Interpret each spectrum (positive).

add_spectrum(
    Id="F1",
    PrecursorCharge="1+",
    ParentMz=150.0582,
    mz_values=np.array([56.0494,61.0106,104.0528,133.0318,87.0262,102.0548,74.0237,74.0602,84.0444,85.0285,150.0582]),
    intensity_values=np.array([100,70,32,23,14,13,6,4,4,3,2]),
    label=["C3H6N+ (C2H6O2S lost)","C2H5S+ (C3H7NO2 lost)","C4H10NS+ (CH2O2 lost)","C5H9O2S+ (NH3 lost)","C4H7S+ (CH5NO2 lost)","C4H8NO2+ (CH4S lost)","C2H4NO2+ (C3H8S lost)","C3H8NO+ (C2H4OS lost)","C4H6NO+ (CH6OS lost)","C4H5O2+ (CH7NS lost)","precursor"]
)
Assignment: Level 2: Methionine | C5H11NO2S | [M+H]+ | C(CC(N)C(=O)O)SC. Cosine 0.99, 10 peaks. tR 9.8 min. CE 50.

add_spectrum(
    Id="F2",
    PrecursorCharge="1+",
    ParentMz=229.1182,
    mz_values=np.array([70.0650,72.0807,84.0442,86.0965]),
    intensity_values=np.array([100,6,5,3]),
    label=["C4H8N+","C4H10N+","C4H6NO+",""]
)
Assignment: C10H17N2O4+; most likely C10H16N2O4 as [M+H]+. No structure assigned. Likely class: Carboxylic acids and derivatives. Confidence 0.96. tR 9.8 min. CE 50.

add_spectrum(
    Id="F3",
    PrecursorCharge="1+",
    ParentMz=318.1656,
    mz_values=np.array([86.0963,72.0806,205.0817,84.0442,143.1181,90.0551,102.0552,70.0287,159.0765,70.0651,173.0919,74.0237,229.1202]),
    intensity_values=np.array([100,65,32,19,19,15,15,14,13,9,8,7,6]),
    label=["C5H12N+","C4H10N+","C7H13N2O5+","C4H6NO+","C7H15N2O+","C3H8NO2+","C4H8NO2+","C3H4NO+","C6H11N2O3+","C4H8N+","C7H13N2O3+","C2H4NO2+",""]
)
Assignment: C13H24N3O6+; most likely C13H23N3O6 as [M+H]+. No structure assigned. Likely class: Carboxylic acids and derivatives. Confidence 1.00. tR 9.8 min. CE 50.
Candidates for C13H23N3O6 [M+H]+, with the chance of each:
  Leu-Asp-Ala, CC(C)CC(N)C(=O)NC(CC(=O)O)C(=O)NC(C)C(=O)O: 15%
  Ile-Asp-Ala, CCC(C)C(N)C(=O)NC(CC(=O)O)C(=O)NC(C)C(=O)O: 8%
  other: 77%

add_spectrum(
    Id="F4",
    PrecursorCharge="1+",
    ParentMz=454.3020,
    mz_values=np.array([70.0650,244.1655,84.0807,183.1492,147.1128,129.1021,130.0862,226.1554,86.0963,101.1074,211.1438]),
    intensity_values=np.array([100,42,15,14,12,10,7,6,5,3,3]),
    label=["C4H8N+","C11H22N3O3+","C5H10N+","C10H19N2O+","C6H15N2O2+","C6H13N2O+","C6H12NO2+","C11H20N3O2+","C5H12N+","",""]
)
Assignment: Ion formula C22H40N5O5+; adduct and structure open. Confidence 1.00. tR 9.7 min. CE 50.

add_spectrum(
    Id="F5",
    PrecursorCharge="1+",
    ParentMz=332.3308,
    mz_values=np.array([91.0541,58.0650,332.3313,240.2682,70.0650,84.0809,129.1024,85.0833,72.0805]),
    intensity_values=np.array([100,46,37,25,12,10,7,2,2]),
    label=["C7H7+","C3H8N+","precursor","C16H34N+ (C7H8 lost)","C4H8N+","C5H10N+","","",""]
)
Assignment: Ion formula C23H42N+; adduct and structure open. Likely class: Benzene and substituted derivatives. Confidence 1.00. tR 9.7 min. CE 50.

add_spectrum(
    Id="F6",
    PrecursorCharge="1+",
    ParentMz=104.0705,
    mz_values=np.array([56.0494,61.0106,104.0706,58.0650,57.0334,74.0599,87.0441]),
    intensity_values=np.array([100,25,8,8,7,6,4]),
    label=["C3H6N+ (CH4O2 lost)","","precursor","C3H8N+ (CH2O2 lost)","C3H5O+ (CH5NO lost)","C3H8NO+ (CH2O lost)",""]
)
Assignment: Ion formula C4H10NO2+; adduct and structure open. Confidence 1.00. tR 9.7 min. CE 50.

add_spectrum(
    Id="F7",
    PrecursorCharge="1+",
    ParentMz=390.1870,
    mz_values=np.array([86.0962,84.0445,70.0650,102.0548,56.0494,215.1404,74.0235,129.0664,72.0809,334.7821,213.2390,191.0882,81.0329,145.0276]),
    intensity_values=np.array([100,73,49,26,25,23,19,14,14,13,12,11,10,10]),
    label=["C5H12N+","C4H6NO+","C4H8N+","C4H8NO2+","C3H6N+","","C2H4NO2+","C5H9N2O2+","C4H10N+","","","","C5H5O+","C9H5O2+"]
)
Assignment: C16H28N3O8+; most likely C16H27N3O8 as [M+H]+. No structure assigned. Confidence 0.96. tR 9.7 min. CE 50.
Candidates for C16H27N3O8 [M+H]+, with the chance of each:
  Leu-Glu-Glu, CC(C)CC(N)C(=O)NC(CCC(=O)O)C(=O)NC(CCC(=O)O)C(=O)O: 12%
  Ile-Glu-Glu, CCC(C)C(N)C(=O)NC(CCC(=O)O)C(=O)NC(CCC(=O)O)C(=O)O: 10%
  other: 78%

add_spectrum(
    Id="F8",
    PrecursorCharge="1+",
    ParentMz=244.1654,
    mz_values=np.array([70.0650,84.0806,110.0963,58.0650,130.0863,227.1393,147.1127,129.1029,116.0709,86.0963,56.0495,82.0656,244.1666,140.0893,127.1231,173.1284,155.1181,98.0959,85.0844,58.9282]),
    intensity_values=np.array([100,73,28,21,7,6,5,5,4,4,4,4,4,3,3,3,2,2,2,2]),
    label=["C4H8N+","C5H10N+","C7H12N+","C3H8N+","C6H12NO2+","C11H19N2O3+ (NH3 lost)","C6H15N2O2+ (C5H7NO lost)","C6H13N2O+","C5H10NO2+","","","","precursor","","","","","","",""]
)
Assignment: Ion formula C11H22N3O3+; adduct and structure open. Likely class: Carboxylic acids and derivatives. Possibly formed in the source. Confidence 1.00. May be an in-source fragment of F4. tR 9.8 min. CE 50.

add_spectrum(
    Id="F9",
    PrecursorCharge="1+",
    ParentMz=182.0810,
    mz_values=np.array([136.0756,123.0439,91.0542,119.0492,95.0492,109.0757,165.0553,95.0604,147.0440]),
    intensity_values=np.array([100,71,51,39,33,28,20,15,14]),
    label=["C8H10NO+ (CH2O2 lost)","C7H7O2+ (C2H5NO lost)","C7H7+ (C2H5NO3 lost)","C8H7O+ (CH5NO2 lost)","C6H7O+ (C3H5NO2 lost)","","C9H9O3+ (NH3 lost)","","C9H7O2+ (H2O + NH3 lost)"]
)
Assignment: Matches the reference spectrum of Tyrosine. Formula C9H11NO3, ion [M+H]+, structure NC(Cc1ccc(O)cc1)C(=O)O. Compound class: Organic acids and derivatives > Carboxylic acids and derivatives. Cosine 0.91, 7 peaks. tR 9.7 min. CE 50.

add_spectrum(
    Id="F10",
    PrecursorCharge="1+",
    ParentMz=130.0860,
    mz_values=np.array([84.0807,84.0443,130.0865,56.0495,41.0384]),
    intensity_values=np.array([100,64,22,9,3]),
    label=["C5H10N+ (CH2O2 lost)","C4H6NO+ (C2H6O lost)","precursor","C3H6N+ (C3H6O2 lost)",""]
)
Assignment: Ion formula C6H12NO2+; adduct and structure open. Likely class: Carboxylic acids and derivatives. Possibly formed in the source. Confidence 1.00. tR 9.7 min. CE 50.

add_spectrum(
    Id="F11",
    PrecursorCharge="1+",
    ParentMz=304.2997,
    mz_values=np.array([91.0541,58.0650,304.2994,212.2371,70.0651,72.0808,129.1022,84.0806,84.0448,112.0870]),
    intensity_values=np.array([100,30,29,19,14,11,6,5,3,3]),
    label=["C7H7+","C3H8N+","precursor","C14H30N+ (C7H8 lost)","C4H8N+","C4H10N+","","C5H10N+","",""]
)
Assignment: Ion formula C21H38N+; adduct and structure open. Likely class: Benzene and substituted derivatives. Confidence 1.00. tR 9.7 min. CE 50.

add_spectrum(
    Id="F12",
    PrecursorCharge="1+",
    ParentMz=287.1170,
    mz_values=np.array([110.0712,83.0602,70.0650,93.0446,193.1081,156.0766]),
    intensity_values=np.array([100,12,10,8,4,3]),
    label=["C5H8N3+","C4H7N2+","C4H8N+","C5H5N2+","",""]
)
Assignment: C11H19N4O3S+; most likely C11H18N4O3S as [M+H]+. No structure assigned. Likely class: Carboxylic acids and derivatives. Confidence 1.00. tR 9.7 min. CE 50.
Candidates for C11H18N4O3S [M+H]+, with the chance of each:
  Histidylmethionine, CSCCC(NC(=O)C(N)Cc1c[nH]cn1)C(=O)O: 30%
  methionylhistidine, CSCCC(N)C(=O)NC(Cc1cnc[nH]1)C(=O)O: 5%
  other: 65%

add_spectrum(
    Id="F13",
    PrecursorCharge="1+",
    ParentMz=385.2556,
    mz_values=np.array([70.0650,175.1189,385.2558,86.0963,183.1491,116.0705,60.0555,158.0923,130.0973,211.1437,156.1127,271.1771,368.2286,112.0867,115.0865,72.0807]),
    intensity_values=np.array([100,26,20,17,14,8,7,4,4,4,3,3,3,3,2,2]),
    label=["C4H8N+","C6H15N4O2+","precursor","C5H12N+","C10H19N2O+","C5H10NO2+","","C6H12N3O2+","","","","","","","",""]
)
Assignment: C17H33N6O4+; most likely C17H32N6O4 as [M+H]+. No structure assigned. Likely class: Polypeptides. Confidence 1.00. tR 9.7 min. CE 50.
Candidates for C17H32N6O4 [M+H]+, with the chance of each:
  prolylisoleucylarginine, CCC(C)C(NC(=O)C1CCCN1)C(=O)NC(CCCN=C(N)N)C(=O)O: 34%
  Pro-Leu-Arg, CC(C)CC(NC(=O)C1CCCN1)C(=O)NC(CCCN=C(N)N)C(=O)O: 5%
  other: 61%

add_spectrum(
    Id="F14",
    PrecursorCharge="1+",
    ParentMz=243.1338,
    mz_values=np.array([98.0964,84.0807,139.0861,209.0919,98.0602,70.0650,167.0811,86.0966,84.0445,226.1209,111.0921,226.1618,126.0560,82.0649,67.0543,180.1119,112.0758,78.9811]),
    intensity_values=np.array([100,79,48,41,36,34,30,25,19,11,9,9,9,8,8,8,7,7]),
    label=["C6H12N+","C5H10N+","C7H11N2O+","C10H13N2O3+ (CH6O lost)","C5H8NO+","C4H8N+","C8H11N2O2+ (C3H8O2 lost)","C5H12N+","C4H6NO+","","C6H11N2+","","","C5H8N+","C5H7+","","C6H10NO+",""]
)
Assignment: Ion formula C11H19N2O4+; adduct and structure open. Confidence 0.98. tR 9.7 min. CE 50.

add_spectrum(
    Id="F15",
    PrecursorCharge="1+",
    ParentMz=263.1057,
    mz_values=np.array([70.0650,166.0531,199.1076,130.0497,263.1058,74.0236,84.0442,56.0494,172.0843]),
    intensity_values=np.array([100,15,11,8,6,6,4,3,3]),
    label=["C4H8N+","C5H12NO3S+ (C5H7NO lost)","C9H15N2O3+ (CH4OS lost)","C5H8NO3+","precursor","C2H4NO2+","C4H6NO+","",""]
)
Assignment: Ion formula C10H19N2O4S+; adduct and structure open. Confidence 1.00. tR 9.7 min. CE 50.

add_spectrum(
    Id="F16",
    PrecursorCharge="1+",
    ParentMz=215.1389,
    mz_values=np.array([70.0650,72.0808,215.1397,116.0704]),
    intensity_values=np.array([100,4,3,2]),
    label=["C4H8N+","","precursor",""]
)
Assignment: Ion formula C10H19N2O3+; adduct and structure open. Likely class: Carboxylic acids and derivatives. Confidence 1.00. tR 9.7 min. CE 50.

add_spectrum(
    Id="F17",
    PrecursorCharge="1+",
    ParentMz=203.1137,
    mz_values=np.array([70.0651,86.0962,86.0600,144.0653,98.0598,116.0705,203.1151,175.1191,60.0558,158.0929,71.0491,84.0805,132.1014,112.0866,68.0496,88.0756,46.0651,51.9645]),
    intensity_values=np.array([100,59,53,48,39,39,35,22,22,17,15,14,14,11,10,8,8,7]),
    label=["C4H8N+","C5H12N+","C4H8NO+","C6H10NO3+ (CH5N3 lost)","C5H8NO+","C5H10NO2+ (C2H5N3O lost)","precursor","C6H15N4O2+ (CO lost)","","C6H12N3O2+ (CH3NO lost)","C4H7O+","C5H10N+","C6H14NO2+ (CHN3O lost)","C5H10N3+ (C2H5NO3 lost)","C4H6N+","C4H10NO+","C2H8N+",""]
)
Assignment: Ion formula C7H15N4O3+; adduct and structure open. Likely class: Carboxylic acids and derivatives. Confidence 1.00. tR 9.7 min. CE 50.

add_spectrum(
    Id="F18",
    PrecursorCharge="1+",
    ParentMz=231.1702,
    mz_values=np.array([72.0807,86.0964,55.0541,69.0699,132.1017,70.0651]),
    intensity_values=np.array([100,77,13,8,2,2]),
    label=["C4H10N+","C5H12N+","C4H7+","","C6H14NO2+ (C5H9NO lost)","C4H8N+"]
)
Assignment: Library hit: ValylIsoleucine; C11H22N2O3; [M+H]+; CCC(C)C(NC(=O)C(N)C(C)C)C(=O)O. Stereochemistry is not determined. Class: Organic acids and derivatives > Carboxylic acids and derivatives. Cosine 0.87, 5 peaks. tR 9.7 min. CE 50.

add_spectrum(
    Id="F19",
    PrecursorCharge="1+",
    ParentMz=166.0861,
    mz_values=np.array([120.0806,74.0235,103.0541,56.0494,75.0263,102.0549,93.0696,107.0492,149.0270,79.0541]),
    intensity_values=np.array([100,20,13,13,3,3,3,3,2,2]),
    label=["C8H10N+ (CH2O2 lost)","","C8H7+ (CH5NO2 lost)","","","","C7H9+ (C2H3NO2 lost)","C7H7O+ (C2H5NO lost)","","C6H7+ (C3H5NO2 lost)"]
)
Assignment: Level 2: Phenylalanine | C9H11NO2 | [M+H]+ | NC(Cc1ccccc1)C(=O)O. Compound class: Organic acids and derivatives / Carboxylic acids and derivatives. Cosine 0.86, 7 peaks. tR 9.7 min. CE 50.

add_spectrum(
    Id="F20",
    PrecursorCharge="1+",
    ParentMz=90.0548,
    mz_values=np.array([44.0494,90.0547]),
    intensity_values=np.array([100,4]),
    label=["C2H6N+ (CH2O2 lost)","precursor"]
)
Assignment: Ion formula C3H8NO2+; adduct and structure open. Likely class: Carboxylic acids and derivatives. Possibly formed in the source. Confidence 1.00. tR 9.7 min. CE 50.

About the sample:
Sample origin: Escherichia coli
Acquired on: Thermo Orbitrap Exploris 240
Sample: dose: 4x MIC; material: culture supernatant; strain: clinical isolate; time: 0 h
Project: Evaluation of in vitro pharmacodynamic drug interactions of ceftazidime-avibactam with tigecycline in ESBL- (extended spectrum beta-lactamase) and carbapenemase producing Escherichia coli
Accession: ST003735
